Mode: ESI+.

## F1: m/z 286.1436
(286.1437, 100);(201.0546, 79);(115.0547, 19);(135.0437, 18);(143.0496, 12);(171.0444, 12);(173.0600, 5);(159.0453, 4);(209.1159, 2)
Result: Putatively Piperine (C17H19NO3, [M+H]+): O=C(C=CC=Cc1ccc2c(c1)OCO2)N1CCCCC1. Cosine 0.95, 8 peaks. Observed at 37 s.
Peaks:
- 115.0547 = C9H7+
- 135.0437 = C8H7O2+
- 143.0496 = C10H7O+
- 159.0453 = C10H7O2+
- 171.0444 = C11H7O2+
- 173.0600 = C11H9O2+
- 201.0546 = C12H9O3+ (C5H11N lost)
- 286.1437 = C17H20NO3+ (precursor)

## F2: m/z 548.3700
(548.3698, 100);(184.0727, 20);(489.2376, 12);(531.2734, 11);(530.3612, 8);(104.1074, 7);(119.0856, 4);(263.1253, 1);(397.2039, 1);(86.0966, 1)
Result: Fragments are those of a lysophosphatidylcholine. Mass fits LPC 20:2, C28H54NO7P, as [M+H]+. Double-bond position and branching are not determined. Observed at 118 s.
Peaks:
- 86.0966 = C5H12N+
- 104.1074 = C5H14NO+
- 119.0856 = C9H11+
- 184.0727 = C5H15NO4P+
- 530.3612 = C28H53NO6P+ (H2O lost)
- 548.3698 = C28H55NO7P+ (precursor)

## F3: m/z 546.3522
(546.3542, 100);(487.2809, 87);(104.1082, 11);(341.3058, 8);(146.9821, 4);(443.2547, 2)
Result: C26H54NO7P, seen as [M+Na]+: LPC 18:0. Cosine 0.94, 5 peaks. Observed at 142 s.
Peaks:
- 104.1082 = C5H14NO+
- 146.9821 = C2H5NaO4P+
- 341.3058 = C21H41O3+
- 443.2547 = C21H41NaO6P+
- 487.2809 = C23H45NaO7P+ (C3H9N lost)
- 546.3542 = C26H54NNaO7P+ (precursor)

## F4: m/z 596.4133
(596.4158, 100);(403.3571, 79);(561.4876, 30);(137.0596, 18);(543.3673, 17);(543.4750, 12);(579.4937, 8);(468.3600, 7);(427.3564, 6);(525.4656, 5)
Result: C33H58NO8+; most likely C33H54O8 as [M+NH4]+. No structure assigned. Observed at 174 s.
Peaks:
- 137.0596 = C8H9O2+
- 403.3571 = C27H47O2+
- 427.3564 = C29H47O2+
- 543.3673 = C33H51O6+ (2 H2O + NH3 lost)
- 596.4158 = C33H58NO8+ (precursor)

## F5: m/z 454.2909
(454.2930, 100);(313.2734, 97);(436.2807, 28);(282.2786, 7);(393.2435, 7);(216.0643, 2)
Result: Level 3: LPE 16:0 | C21H44NO7P | [M+H]+. Observed at 101 s.
Peaks:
- 282.2786 = C18H36NO+
- 313.2734 = C19H37O3+
- 393.2435 = C19H38O6P+ (C2H7NO lost)
- 436.2807 = C21H43NO6P+ (H2O lost)
- 454.2930 = C21H45NO7P+ (precursor)

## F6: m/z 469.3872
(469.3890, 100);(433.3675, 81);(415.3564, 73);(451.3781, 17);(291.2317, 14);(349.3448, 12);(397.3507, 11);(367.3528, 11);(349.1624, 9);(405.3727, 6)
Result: Composition C28H53O5+; not identified further. Observed at 91 s.
Peaks:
- 349.3448 = C24H45O+
- 405.3727 = C27H49O2+ (CH2O2 + H2O lost)
- 415.3564 = C28H47O2+ (3 H2O lost)
- 433.3675 = C28H49O3+ (2 H2O lost)
- 451.3781 = C28H51O4+ (H2O lost)
- 469.3890 = C28H53O5+ (precursor)

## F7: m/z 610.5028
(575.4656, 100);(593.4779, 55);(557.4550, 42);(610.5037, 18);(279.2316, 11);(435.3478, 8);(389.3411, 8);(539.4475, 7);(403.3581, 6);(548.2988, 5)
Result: C36H68NO6+; most likely C36H64O6 as [M+NH4]+. No structure assigned. Observed at 115 s.
Peaks:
- 279.2316 = C18H31O2+
- 389.3411 = C26H45O2+
- 403.3581 = C27H47O2+
- 435.3478 = C27H47O4+
- 539.4475 = C36H59O3+ (H9NO3 lost)
- 557.4550 = C36H61O4+ (2 H2O + NH3 lost)
- 575.4656 = C36H63O5+ (H2O + NH3 lost)
- 593.4779 = C36H65O6+ (NH3 lost)
- 610.5037 = C36H68NO6+ (precursor)

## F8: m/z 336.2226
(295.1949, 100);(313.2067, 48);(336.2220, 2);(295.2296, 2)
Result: Unassigned. Observed at 137 s.

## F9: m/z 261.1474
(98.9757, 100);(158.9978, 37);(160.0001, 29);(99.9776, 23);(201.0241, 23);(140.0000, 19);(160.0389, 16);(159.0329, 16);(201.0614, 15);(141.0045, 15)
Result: Not annotated. Observed at 206 s.

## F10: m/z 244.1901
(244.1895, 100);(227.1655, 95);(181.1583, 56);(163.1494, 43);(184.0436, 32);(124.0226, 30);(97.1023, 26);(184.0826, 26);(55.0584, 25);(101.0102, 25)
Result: Composition C13H26NO3+; not identified further. Observed at 201 s.
Peaks:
- 97.1023 = C7H13+
- 163.1494 = C12H19+ (CH7NO3 lost)
- 181.1583 = C12H21O+ (CH5NO2 lost)
- 227.1655 = C13H23O3+ (NH3 lost)
- 244.1895 = C13H26NO3+ (precursor)
Ranked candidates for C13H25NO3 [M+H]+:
- 13-amino-13-oxotridecanoic acid, NC(=O)CCCCCCCCCCCC(=O)O (in silico): 0.11
- not listed: 0.89

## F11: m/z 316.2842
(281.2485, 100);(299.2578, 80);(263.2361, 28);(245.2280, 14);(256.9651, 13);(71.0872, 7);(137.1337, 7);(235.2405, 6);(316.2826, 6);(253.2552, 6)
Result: C18H38NO3+; most likely C18H34O3 as [M+NH4]+. No structure assigned. Observed at 68 s.
Peaks:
- 137.1337 = C10H17+
- 245.2280 = C18H29+ (H9NO3 lost)
- 263.2361 = C18H31O+ (2 H2O + NH3 lost)
- 281.2485 = C18H33O2+ (H2O + NH3 lost)
- 299.2578 = C18H35O3+ (NH3 lost)
- 316.2826 = C18H38NO3+ (precursor)
Ranked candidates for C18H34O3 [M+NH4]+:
- 10-Oxooctadecanoic acid, CCCCCCCCC(=O)CCCCCCCCC(=O)O: 0.19
- FA 18:1+1O, CCCCCCCCC1OC1CCCCCCCC(=O)O: 0.13
- 9-Oxooctadecanoic acid, CCCCCCCCCC(=O)CCCCCCCC(=O)O: 0.10
- 8-oxo-octadecanoic acid, CCCCCCCCCCC(=O)CCCCCCC(=O)O: 0.03
- 12-Oxooctadecanoic acid, CCCCCCC(=O)CCCCCCCCCCC(=O)O: 0.03
- not listed: 0.52

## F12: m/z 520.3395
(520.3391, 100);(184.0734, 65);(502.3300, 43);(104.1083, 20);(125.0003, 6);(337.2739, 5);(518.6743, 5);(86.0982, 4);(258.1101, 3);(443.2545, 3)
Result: LPC 18:2, C26H50NO7P, [M+H]+; lysophosphatidylcholine by its class-specific fragments. Observed at 78 s.
Peaks:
- 104.1083 = C5H14NO+
- 125.0003 = C2H6O4P+
- 184.0734 = C5H15NO4P+
- 258.1101 = C8H21NO6P+
- 337.2739 = C21H37O3+
- 443.2545 = C23H40O6P+ (C3H11NO lost)
- 502.3300 = C26H49NO6P+ (H2O lost)
- 520.3391 = C26H51NO7P+ (precursor)

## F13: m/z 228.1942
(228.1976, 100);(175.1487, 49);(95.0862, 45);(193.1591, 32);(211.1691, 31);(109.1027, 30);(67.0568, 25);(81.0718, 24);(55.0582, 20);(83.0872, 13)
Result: The ion is best explained as C13H26NO2+. Observed at 35 s.
Peaks:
- 95.0862 = C7H11+
- 175.1487 = C13H19+ (2 H2O + NH3 lost)
- 193.1591 = C13H21O+ (H2O + NH3 lost)
- 211.1691 = C13H23O2+ (NH3 lost)
- 228.1976 = C13H26NO2+ (precursor)

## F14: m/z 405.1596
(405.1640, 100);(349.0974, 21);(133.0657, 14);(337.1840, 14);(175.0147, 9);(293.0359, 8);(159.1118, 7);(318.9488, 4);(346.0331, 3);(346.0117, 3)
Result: Unassigned. Observed at 61 s.

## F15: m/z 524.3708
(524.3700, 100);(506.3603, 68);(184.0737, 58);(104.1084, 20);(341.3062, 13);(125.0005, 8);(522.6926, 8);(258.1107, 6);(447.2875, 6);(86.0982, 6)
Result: Lipid: LPC 18:0 (C26H54NO7P, [M+H]+). Observed at 140 s.
Peaks:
- 125.0005 = C2H6O4P+
- 184.0737 = C5H15NO4P+
- 258.1107 = C8H21NO6P+
- 341.3062 = C21H41O3+
- 447.2875 = C23H44O6P+ (C3H11NO lost)
- 506.3603 = C26H53NO6P+ (H2O lost)
- 524.3700 = C26H55NO7P+ (precursor)

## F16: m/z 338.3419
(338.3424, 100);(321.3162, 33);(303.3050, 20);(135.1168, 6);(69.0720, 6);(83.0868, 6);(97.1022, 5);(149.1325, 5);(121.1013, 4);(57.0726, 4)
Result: [M+H]+ of FA 22:1 amide, C22H43NO; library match, given at the level the spectrum supports. Observed at 269 s.
Peaks:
- 83.0868 = C6H11+
- 97.1022 = C7H13+
- 121.1013 = C9H13+
- 135.1168 = C10H15+
- 149.1325 = C11H17+
- 303.3050 = C22H39+ (H2O + NH3 lost)
- 321.3162 = C22H41O+ (NH3 lost)
- 338.3424 = C22H44NO+ (precursor)

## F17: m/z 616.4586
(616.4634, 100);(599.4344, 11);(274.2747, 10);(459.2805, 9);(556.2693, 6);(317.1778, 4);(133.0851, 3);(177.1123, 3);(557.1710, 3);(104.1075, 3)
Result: Composition C30H66NO11+; not identified further. Observed at 65 s.
Peaks:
- 133.0851 = C6H13O3+
- 177.1123 = C8H17O4+
- 274.2747 = C16H36NO2+
- 459.2805 = C20H43O11+
- 599.4344 = C30H63O11+ (NH3 lost)
- 616.4634 = C30H66NO11+ (precursor)

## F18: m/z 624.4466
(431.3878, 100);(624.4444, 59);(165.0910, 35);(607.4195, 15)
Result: C35H62NO8+; most likely C35H58O8 as [M+NH4]+. No structure assigned. Observed at 196 s.
Peaks:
- 165.0910 = C10H13O2+
- 431.3878 = C29H51O2+
- 607.4195 = C35H59O8+ (NH3 lost)
- 624.4444 = C35H62NO8+ (precursor)
Ranked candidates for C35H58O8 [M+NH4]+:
- Cc1c(C)c2c(c(C)c1OC1OC(C(=O)O)C(O)C(O)C1O)CCC(C)(CCCC(C)CCCC(C)CCCC(C)C)O2 (in silico): 0.23
- not listed: 0.77

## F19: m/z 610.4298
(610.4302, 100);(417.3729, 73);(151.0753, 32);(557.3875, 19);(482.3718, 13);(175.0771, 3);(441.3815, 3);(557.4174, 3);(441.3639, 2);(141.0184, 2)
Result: C34H60NO8+; most likely C34H56O8 as [M+NH4]+. No structure assigned. Observed at 187 s.
Peaks:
- 151.0753 = C9H11O2+
- 417.3729 = C28H49O2+
- 482.3718 = C24H52NO8+
- 557.3875 = C34H53O6+ (2 H2O + NH3 lost)
- 610.4302 = C34H60NO8+ (precursor)
Ranked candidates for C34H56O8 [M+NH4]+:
- Cc1c(OC2OC(C(=O)O)C(O)C(O)C2O)cc2c(c1C)OC(C)(CCCC(C)CCCC(C)CCCC(C)C)CC2 (in silico): 0.19
- not listed: 0.81

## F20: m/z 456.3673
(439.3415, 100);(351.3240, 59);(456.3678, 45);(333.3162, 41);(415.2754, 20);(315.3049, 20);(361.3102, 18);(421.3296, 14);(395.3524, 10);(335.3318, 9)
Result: C26H50NO5+; most likely C26H46O5 as [M+NH4]+. No structure assigned. Observed at 242 s.
Peaks:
- 315.3049 = C23H39+
- 333.3162 = C23H41O+
- 335.3318 = C23H43O+
- 351.3240 = C23H43O2+
- 361.3102 = C24H41O2+ (C2H9NO3 lost)
- 395.3524 = C25H47O3+ (CH3NO2 lost)
- 421.3296 = C26H45O4+ (H2O + NH3 lost)
- 439.3415 = C26H47O5+ (NH3 lost)
- 456.3678 = C26H50NO5+ (precursor)
Ranked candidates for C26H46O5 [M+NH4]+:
- CCCCCCCCCCCCCCCCCC=C1CC(CO)(COC(C)=O)OC1=O: 0.23
- not listed: 0.77

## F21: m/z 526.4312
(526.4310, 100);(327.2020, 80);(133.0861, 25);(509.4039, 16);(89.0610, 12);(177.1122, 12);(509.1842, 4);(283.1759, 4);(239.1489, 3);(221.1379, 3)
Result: C27H60NO8+; most likely C27H56O8 as [M+NH4]+. No structure assigned. Observed at 121 s.
Peaks:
- 239.1489 = C10H23O6+
- 283.1759 = C12H27O7+
- 327.2020 = C14H31O8+
- 509.4039 = C27H57O8+ (NH3 lost)
- 526.4310 = C27H60NO8+ (precursor)

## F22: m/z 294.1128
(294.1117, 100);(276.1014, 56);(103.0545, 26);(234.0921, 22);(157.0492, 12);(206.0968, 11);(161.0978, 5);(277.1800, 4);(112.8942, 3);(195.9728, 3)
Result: Best structure, with high confidence: oxaprozin, O=C(O)CCc1nc(-c2ccccc2)c(-c2ccccc2)o1 (C18H15NO3, [M+H]+). Observed at 27 s.
Peaks:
- 103.0545 = C8H7+
- 206.0968 = C15H12N+ (C3H4O3 lost)
- 234.0921 = C16H12NO+ (C2H4O2 lost)
- 276.1014 = C18H14NO2+ (H2O lost)
- 294.1117 = C18H16NO3+ (precursor)
Ranked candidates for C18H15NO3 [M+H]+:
- oxaprozin, O=C(O)CCc1nc(-c2ccccc2)c(-c2ccccc2)o1: 1.00
- not listed: 0.00

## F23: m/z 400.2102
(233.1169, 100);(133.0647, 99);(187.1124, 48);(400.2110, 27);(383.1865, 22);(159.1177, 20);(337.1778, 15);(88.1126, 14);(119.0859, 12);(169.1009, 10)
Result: C23H30NO5+; most likely C23H26O5 as [M+NH4]+. No structure assigned. Observed at 66 s.
Peaks:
- 119.0859 = C9H11+
- 133.0647 = C9H9O+
- 159.1177 = C12H15+
- 169.1009 = C13H13+
- 187.1124 = C13H15O+
- 233.1169 = C14H17O3+
- 383.1865 = C23H27O5+ (NH3 lost)
- 400.2110 = C23H30NO5+ (precursor)

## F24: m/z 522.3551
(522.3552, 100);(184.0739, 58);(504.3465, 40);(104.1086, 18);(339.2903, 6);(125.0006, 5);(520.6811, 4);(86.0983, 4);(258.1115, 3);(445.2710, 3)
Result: LPC 18:1, C26H52NO7P, [M+H]+; lysophosphatidylcholine by its class-specific fragments. Observed at 105 s.
Peaks:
- 125.0006 = C2H6O4P+
- 184.0739 = C5H15NO4P+
- 339.2903 = C21H39O3+
- 445.2710 = C23H42O6P+ (C3H11NO lost)
- 504.3465 = C26H51NO6P+ (H2O lost)
- 522.3552 = C26H53NO7P+ (precursor)

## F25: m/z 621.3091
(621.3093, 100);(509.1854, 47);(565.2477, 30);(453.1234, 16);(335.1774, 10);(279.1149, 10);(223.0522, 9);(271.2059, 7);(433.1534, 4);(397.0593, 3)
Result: C33H51O7P2+; most likely C33H50O7P2 as [M+H]+. No structure assigned. Likely class: Benzene and substituted derivatives. Observed at 283 s.
Peaks:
- 223.0522 = C11H12O3P+
- 271.2059 = C19H27O+
- 279.1149 = C15H20O3P+
- 397.0593 = C17H19O7P2+
- 433.1534 = C19H31O7P2+
- 453.1234 = C21H27O7P2+
- 509.1854 = C25H35O7P2+
- 565.2477 = C29H43O7P2+ (C4H8 lost)
- 621.3093 = C33H51O7P2+ (precursor)
Ranked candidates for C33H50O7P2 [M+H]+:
- CC(C)(C)c1ccc(OP2OCC3(CO2)COP(=O)(Oc2ccc(C(C)(C)C)cc2C(C)(C)C)OC3)c(C(C)(C)C)c1: 0.30
- CC(C)(C)c1ccc(OP2(=O)OCC3(CO2)COP(=O)(c2ccc(C(C)(C)C)cc2C(C)(C)C)OC3)c(C(C)(C)C)c1 (in silico): 0.04
- not listed: 0.66

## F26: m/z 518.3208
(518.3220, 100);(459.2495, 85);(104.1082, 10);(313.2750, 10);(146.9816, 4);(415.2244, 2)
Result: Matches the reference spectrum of LPC 16:0: C24H50NO7P, ion [M+Na]+. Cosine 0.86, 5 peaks. Observed at 94 s.
Peaks:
- 104.1082 = C5H14NO+
- 146.9816 = C2H5NaO4P+
- 313.2750 = C19H37O3+
- 459.2495 = C21H41NaO7P+ (C3H9N lost)
- 518.3220 = C24H50NNaO7P+ (precursor)

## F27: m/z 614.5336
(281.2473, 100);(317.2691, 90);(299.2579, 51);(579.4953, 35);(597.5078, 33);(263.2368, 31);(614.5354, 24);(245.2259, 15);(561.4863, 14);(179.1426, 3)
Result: Composition C36H72NO6+; not identified further. Observed at 178 s.
Peaks:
- 245.2259 = C18H29+
- 263.2368 = C18H31O+
- 281.2473 = C18H33O2+
- 299.2579 = C18H35O3+
- 317.2691 = C18H37O4+
- 561.4863 = C36H65O4+ (2 H2O + NH3 lost)
- 579.4953 = C36H67O5+ (H2O + NH3 lost)
- 597.5078 = C36H69O6+ (NH3 lost)
- 614.5354 = C36H72NO6+ (precursor)

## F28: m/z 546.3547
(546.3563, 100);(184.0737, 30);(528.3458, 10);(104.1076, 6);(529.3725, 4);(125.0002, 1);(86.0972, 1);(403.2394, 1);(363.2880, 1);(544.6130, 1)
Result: Fragments are those of a lysophosphatidylcholine. Mass fits LPC 20:3, C28H52NO7P, as [M+H]+. Double-bond position and branching are not determined. Observed at 89 s.
Peaks:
- 104.1076 = C5H14NO+
- 125.0002 = C2H6O4P+
- 184.0737 = C5H15NO4P+
- 528.3458 = C28H51NO6P+ (H2O lost)
- 546.3563 = C28H53NO7P+ (precursor)

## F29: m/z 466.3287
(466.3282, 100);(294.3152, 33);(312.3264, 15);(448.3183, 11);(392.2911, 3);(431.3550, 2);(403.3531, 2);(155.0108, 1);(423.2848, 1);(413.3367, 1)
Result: C23H49NO6P+; most likely C23H48NO6P as [M+H]+. No structure assigned. Likely class: Glycerophospholipids. Observed at 175 s.
Peaks:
- 155.0108 = C3H8O5P+
- 294.3152 = C20H40N+
- 312.3264 = C20H42NO+
- 392.2911 = C20H43NO4P+ (C3H6O2 lost)
- 448.3183 = C23H47NO5P+ (H2O lost)
- 466.3282 = C23H49NO6P+ (precursor)

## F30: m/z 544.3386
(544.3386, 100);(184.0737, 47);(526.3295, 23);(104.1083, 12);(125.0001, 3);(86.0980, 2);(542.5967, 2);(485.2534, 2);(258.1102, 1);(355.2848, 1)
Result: Lipid: LPC 20:4 (C28H50NO7P, [M+H]+). Observed at 78 s.
Peaks:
- 104.1083 = C5H14NO+
- 125.0001 = C2H6O4P+
- 184.0737 = C5H15NO4P+
- 526.3295 = C28H49NO6P+ (H2O lost)
- 544.3386 = C28H51NO7P+ (precursor)

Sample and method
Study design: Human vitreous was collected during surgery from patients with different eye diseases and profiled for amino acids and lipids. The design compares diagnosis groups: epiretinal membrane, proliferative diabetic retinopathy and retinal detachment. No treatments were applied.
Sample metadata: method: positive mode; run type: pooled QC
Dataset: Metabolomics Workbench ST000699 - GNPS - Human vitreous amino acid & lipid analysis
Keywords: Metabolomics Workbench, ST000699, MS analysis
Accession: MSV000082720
